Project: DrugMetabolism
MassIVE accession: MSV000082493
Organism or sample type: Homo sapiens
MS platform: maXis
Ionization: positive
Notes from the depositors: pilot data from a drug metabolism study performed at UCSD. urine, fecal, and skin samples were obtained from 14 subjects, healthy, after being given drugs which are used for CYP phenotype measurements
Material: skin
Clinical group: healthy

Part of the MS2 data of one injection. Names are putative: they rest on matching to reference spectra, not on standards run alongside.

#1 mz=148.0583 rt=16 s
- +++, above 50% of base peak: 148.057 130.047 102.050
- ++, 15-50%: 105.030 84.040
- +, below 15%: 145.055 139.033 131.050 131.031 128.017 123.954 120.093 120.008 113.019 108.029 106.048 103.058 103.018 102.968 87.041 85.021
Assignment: The ion is C3H11NNaO4+. Another ion of the same compound would help confirm this.
Fragment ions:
- 84.040 C2H7NNaO+
- 106.048 C3H8NO3+
- 130.047 C3H9NNaO3+
- 131.031 C3H8NaO4+
- 148.057 C3H11NNaO4+ (precursor)

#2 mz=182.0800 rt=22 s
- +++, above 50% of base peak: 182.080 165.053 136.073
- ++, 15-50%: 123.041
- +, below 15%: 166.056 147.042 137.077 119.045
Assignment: Putatively Tyrosine (C9H11NO3, [M+H]+): NC(Cc1ccc(O)cc1)C(=O)O. Compound class: Carboxylic acids and derivatives.
Fragment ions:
- 147.042 C9H7O2+
- 165.053 C9H9O3+
- 182.080 C9H12NO3+ (precursor)

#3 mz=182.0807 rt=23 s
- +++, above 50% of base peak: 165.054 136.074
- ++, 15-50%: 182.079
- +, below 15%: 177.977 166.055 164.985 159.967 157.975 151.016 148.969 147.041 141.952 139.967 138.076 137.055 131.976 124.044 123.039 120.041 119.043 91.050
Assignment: Level 2: Tyrosine | C9H11NO3 | [M+H]+ | c1cc(CC(N)C(=O)O)ccc1O. Compound class: Organic acids and derivatives > Carboxylic acids and derivatives.
Fragment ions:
- 136.074 C8H10NO+
- 165.054 C9H9O3+
- 182.079 C9H12NO3+ (precursor)

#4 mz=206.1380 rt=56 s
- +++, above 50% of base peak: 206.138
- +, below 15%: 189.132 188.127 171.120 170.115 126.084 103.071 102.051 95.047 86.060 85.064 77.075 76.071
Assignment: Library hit: Dexpanthenol; C9H19NO4; [M+H]+; CC(C)(CO)C(O)C(=O)NCCCO. Class: Lipids and lipid-like molecules > Fatty Acyls.
Fragment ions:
- 85.064 C5H9O+
- 86.060 C4H8NO+
- 170.115 C9H16NO2+
- 188.127 C9H18NO3+
- 206.138 C9H20NO4+ (precursor)

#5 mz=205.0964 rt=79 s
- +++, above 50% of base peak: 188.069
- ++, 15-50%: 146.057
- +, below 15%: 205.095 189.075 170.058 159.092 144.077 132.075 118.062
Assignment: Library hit: Tryptophan; C11H12N2O2; [M+H]+; NC(Cc1c[nH]c2ccccc12)C(=O)O. The spectrum does not separate it from O=C(O)CNCc1c[nH]c2ccccc12. Compound class: Indoles and derivatives.
Fragment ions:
- 159.092 C10H11N2+
- 170.058 C11H8NO+
- 188.069 C11H10NO2+
- 205.095 C11H13N2O2+ (precursor)

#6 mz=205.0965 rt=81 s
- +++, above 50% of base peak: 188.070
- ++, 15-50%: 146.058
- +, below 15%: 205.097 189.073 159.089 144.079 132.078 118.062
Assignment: The ion is C11H13N2O2+. Likely class: Indoles and derivatives.
Fragment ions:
- 144.079 C10H10N+
- 146.058 C9H8NO+
- 159.089 C10H11N2+
- 188.070 C11H10NO2+
- 205.097 C11H13N2O2+ (precursor)

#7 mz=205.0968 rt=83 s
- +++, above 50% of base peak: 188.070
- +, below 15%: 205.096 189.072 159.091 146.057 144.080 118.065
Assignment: Putatively Tryptophan (C11H12N2O2, [M+H]+): NC(Cc1c[nH]c2ccccc12)C(=O)O Alternative with the same formula: O=C(O)CNCc1c[nH]c2ccccc12. Class: Organoheterocyclic compounds > Indoles and derivatives.
Fragment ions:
- 118.065 C8H8N+
- 144.080 C10H10N+
- 159.091 C10H11N2+
- 188.070 C11H10NO2+
- 205.096 C11H13N2O2+ (precursor)

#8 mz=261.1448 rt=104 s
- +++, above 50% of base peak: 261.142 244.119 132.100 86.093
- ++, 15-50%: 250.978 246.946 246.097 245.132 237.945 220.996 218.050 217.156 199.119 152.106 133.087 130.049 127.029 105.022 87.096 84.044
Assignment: C11H21N2O5+; most likely C11H20N2O5 as [M+H]+. No structure assigned. Likely class: Carboxylic acids and derivatives.
Fragment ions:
- 84.044 C4H6NO+
- 130.049 C5H8NO3+
- 132.100 C6H14NO2+
- 133.087 C6H13O3+
- 152.106 C9H14NO+
- 217.156 C10H21N2O3+
- 244.119 C11H18NO5+
- 261.142 C11H21N2O5+ (precursor)
Chance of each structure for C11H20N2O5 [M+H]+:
- gamma-Glutamylleucine, CC(C)CC(NC(=O)CCC(N)C(=O)O)C(=O)O, p=0.33
- gamma-Glu-Ile, CCC(C)C(NC(=O)CCC(N)C(=O)O)C(=O)O, p=0.17
- 2-[[(4S)-4-amino-4-carboxybutanoyl]amino]hexanoic acid, CCCCC(NC(=O)CCC(N)C(=O)O)C(=O)O, p=0.05
- none of these, p=0.45

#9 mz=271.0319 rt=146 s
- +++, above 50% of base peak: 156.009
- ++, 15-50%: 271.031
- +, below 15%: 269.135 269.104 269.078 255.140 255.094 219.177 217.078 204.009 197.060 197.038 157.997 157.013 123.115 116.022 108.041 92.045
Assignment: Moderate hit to sulfamethizole, Cc1nnc(NS(=O)(=O)c2ccc(N)cc2)s1; C9H10N4O2S2 as [M+H]+. The formula is firmer than the structure. Compound class: Benzenoids / Benzene and substituted derivatives.

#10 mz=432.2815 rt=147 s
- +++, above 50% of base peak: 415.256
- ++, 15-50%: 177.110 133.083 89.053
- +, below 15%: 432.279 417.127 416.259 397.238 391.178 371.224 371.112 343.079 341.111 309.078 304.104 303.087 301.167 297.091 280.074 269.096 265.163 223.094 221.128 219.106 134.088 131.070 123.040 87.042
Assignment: The ion is C18H42NO10+. Another ion of the same compound would help confirm this.
Fragment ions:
- 177.110 C8H17O4+
- 223.094 C12H15O4+
- 397.238 C18H37O9+
- 415.256 C18H39O10+
- 432.279 C18H42NO10+ (precursor)

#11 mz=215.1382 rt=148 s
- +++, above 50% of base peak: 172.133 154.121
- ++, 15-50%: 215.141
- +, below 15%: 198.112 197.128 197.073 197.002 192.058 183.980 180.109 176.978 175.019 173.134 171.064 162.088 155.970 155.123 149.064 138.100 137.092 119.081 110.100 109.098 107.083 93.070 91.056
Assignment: C10H19N2O3+; most likely C10H18N2O3 as [M+H]+. No structure assigned.
Fragment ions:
- 93.070 C7H9+
- 137.092 C4H13N2O3+
- 154.121 C9H16NO+
- 172.133 C9H18NO2+
- 197.128 C10H17N2O2+
Chance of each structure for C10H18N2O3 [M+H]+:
- Dethiobiotin, CC1NC(=O)NC1CCCCCC(=O)O, p=0.38
- 2-[1-[(carbamoylamino)methyl]cyclohexyl]acetic acid, NC(=O)NCC1(CC(=O)O)CCCCC1, p=0.16
- none of these, p=0.46

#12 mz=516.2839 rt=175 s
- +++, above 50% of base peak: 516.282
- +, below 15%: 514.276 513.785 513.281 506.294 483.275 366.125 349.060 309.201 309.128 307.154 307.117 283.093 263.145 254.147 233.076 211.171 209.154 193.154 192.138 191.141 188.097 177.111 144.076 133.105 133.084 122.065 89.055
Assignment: No confident match or formula.

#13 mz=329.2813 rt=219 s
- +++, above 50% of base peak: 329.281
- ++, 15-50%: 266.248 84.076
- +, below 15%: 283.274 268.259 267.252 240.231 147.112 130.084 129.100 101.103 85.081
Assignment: [M+H]+ of Lauroyl Lysine (C18H36N2O3); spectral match. CCCCCCCCCCCC(=O)NCCCCC(N)C(=O)O Chain, branch and double-bond positions are not determined. Compound class: Carboxylic acids and derivatives.
Fragment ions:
- 147.112 C6H15N2O2+
- 266.248 C17H32NO+
- 329.281 C18H37N2O3+ (precursor)

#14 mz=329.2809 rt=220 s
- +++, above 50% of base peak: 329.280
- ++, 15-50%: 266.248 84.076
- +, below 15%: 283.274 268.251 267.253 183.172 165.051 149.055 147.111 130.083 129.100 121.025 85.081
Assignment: Neutral formula C18H36N2O3 ([M+H]+); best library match Lauroyl Lysine, SMILES CCCCCCCCCCCC(=O)NCCCCC(N)C(=O)O. Chain isomers are possible. Compound class: Carboxylic acids and derivatives.
Fragment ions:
- 147.111 C6H15N2O2+
- 266.248 C17H32NO+
- 329.280 C18H37N2O3+ (precursor)

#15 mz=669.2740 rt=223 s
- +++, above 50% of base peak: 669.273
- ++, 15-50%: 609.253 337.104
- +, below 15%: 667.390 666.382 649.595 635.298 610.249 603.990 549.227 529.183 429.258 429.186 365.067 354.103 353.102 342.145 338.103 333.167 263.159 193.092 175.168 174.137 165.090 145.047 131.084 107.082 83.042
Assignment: Level 4: C36H39F3N2O7 | [M+H]+.
Fragment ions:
- 107.082 C3H11N2O2+
- 131.084 C10H11+
- 175.168 C10H23O2+
- 529.183 C29H28F3O6+
- 609.253 C34H36F3N2O5+
- 669.273 C36H40F3N2O7+ (precursor)

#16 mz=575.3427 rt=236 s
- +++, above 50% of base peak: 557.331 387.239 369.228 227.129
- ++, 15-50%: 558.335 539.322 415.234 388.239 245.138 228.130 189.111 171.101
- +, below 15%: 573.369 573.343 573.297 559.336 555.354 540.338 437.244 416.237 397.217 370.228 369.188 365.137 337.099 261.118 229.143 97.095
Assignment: C29H51O11+; most likely C29H50O11 as [M+H]+. No structure assigned. Likely class: Glycerolipids.
Fragment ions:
- 171.101 C9H15O3+
- 189.111 C9H17O4+
- 227.129 C12H19O4+
- 229.143 C12H21O4+
- 245.138 C12H21O5+
- 369.188 C19H29O7+
- 369.228 C20H33O6+
- 387.239 C20H35O7+
- 397.217 C21H33O7+
- 415.234 C21H35O8+
- 539.322 C29H47O9+
- 557.331 C29H49O10+

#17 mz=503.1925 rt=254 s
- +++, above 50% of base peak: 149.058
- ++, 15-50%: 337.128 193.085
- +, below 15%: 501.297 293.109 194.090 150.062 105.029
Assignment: C26H31O10+; most likely C26H30O10 as [M+H]+. No structure assigned.
Fragment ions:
- 149.058 C9H9O2+
- 193.085 C11H13O3+
- 337.128 C17H21O7+
Chance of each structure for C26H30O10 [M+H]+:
- O=C(CCC(=O)OCCOCCOC(=O)c1ccccc1)OCCOCCOC(=O)c1ccccc1 (in silico), p=0.22
- none of these, p=0.78

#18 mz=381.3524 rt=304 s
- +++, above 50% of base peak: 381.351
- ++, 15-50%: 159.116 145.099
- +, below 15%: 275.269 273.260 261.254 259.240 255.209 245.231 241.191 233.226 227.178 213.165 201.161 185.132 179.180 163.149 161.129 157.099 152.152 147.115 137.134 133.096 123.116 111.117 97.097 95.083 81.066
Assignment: The ion is C28H45+. Likely class: Steroids and steroid derivatives.
Fragment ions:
- 95.083 C7H11+
- 111.117 C8H15+
- 123.116 C9H15+
- 145.099 C11H13+
- 147.115 C11H15+
- 157.099 C12H13+
- 159.116 C12H15+
- 163.149 C12H19+
- 179.180 C13H23+
- 185.132 C14H17+
- 201.161 C15H21+
- 213.165 C16H21+
- 227.178 C17H23+
- 233.226 C17H29+
- 255.209 C19H27+
- 259.240 C19H31+
- 261.254 C19H33+
- 381.351 C28H45+ (precursor)

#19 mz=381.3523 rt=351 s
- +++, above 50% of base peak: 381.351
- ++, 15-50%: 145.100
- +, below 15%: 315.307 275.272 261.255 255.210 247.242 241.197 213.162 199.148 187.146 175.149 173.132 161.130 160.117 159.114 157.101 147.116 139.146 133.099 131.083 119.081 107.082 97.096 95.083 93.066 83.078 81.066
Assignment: The ion is C28H45+. Likely class: Steroids and steroid derivatives.
Fragment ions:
- 133.099 C10H13+
- 139.146 C10H19+
- 145.100 C11H13+
- 147.116 C11H15+
- 157.101 C12H13+
- 161.130 C12H17+
- 173.132 C13H17+
- 187.146 C14H19+
- 199.148 C15H19+
- 213.162 C16H21+
- 247.242 C18H31+
- 255.210 C19H27+
- 261.255 C19H33+
- 275.272 C20H35+
- 381.351 C28H45+ (precursor)

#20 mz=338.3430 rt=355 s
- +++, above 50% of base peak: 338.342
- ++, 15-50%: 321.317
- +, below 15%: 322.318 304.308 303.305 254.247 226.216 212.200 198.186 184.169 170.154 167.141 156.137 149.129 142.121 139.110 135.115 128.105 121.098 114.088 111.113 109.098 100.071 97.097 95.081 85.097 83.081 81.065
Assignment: Lipid FA 22:1 amide (C22H43NO, [M+H]+); chains and positions are not fixed.
Fragment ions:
- 128.105 C7H14NO+
- 135.115 C10H15+
- 139.110 C9H15O+
- 142.121 C8H16NO+
- 156.137 C9H18NO+
- 167.141 C11H19O+
- 170.154 C10H20NO+
- 184.169 C11H22NO+
- 198.186 C12H24NO+
- 212.200 C13H26NO+
- 226.216 C14H28NO+
- 254.247 C16H32NO+
- 303.305 C22H39+
- 321.317 C22H41O+
- 338.342 C22H44NO+ (precursor)

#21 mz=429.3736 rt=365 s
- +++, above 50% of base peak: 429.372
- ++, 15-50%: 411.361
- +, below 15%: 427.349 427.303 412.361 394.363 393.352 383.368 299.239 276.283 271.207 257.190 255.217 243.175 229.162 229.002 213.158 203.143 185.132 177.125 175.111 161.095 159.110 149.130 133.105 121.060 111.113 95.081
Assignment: The ion is C29H49O2+.
Fragment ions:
- 149.130 C11H17+
- 161.095 C11H13O+
- 175.111 C12H15O+
- 177.125 C12H17O+
- 185.132 C14H17+
- 203.143 C14H19O+
- 243.175 C17H23O+
- 257.190 C18H25O+
- 271.207 C19H27O+
- 299.239 C21H31O+
- 383.368 C28H47+
- 393.352 C29H45+
- 411.361 C29H47O+
- 429.372 C29H49O2+ (precursor)

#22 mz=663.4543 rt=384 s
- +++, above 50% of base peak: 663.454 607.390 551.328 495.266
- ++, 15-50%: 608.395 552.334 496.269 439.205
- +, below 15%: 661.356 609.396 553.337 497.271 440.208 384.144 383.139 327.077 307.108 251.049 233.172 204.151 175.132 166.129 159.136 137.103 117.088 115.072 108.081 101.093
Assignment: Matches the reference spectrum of Tris(2,4-di-tert-butylphenyl)phosphate. Formula C42H63O4P, ion [M+H]+, structure CC(C)(C)c1ccc(OP(=O)(Oc2ccc(C(C)(C)C)cc2C(C)(C)C)Oc2ccc(C(C)(C)C)cc2C(C)(C)C)c(C(C)(C)C)c1. Belongs to Organic phosphoric acids and derivatives.
Fragment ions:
- 383.139 C22H24O4P+
- 439.205 C26H32O4P+
- 495.266 C30H40O4P+
- 551.328 C34H48O4P+
- 607.390 C38H56O4P+
- 663.454 C42H64O4P+ (precursor)

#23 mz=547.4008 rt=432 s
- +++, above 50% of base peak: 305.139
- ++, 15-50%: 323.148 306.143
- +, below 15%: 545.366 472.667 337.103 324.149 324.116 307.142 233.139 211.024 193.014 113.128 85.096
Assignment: Formula C33H54O6, ion [M+H]+. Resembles Tris(2-ethylhexyl)trimellitate (CCCCC(CC)COC(=O)c1ccc(C(=O)OCC(CC)CCCC)c(C(=O)OCC(CC)CCCC)c1) but not peak for peak; possibly an isomer. Belongs to Benzene and substituted derivatives.
Fragment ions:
- 193.014 C9H5O5+
- 305.139 C17H21O5+
- 323.148 C17H23O6+
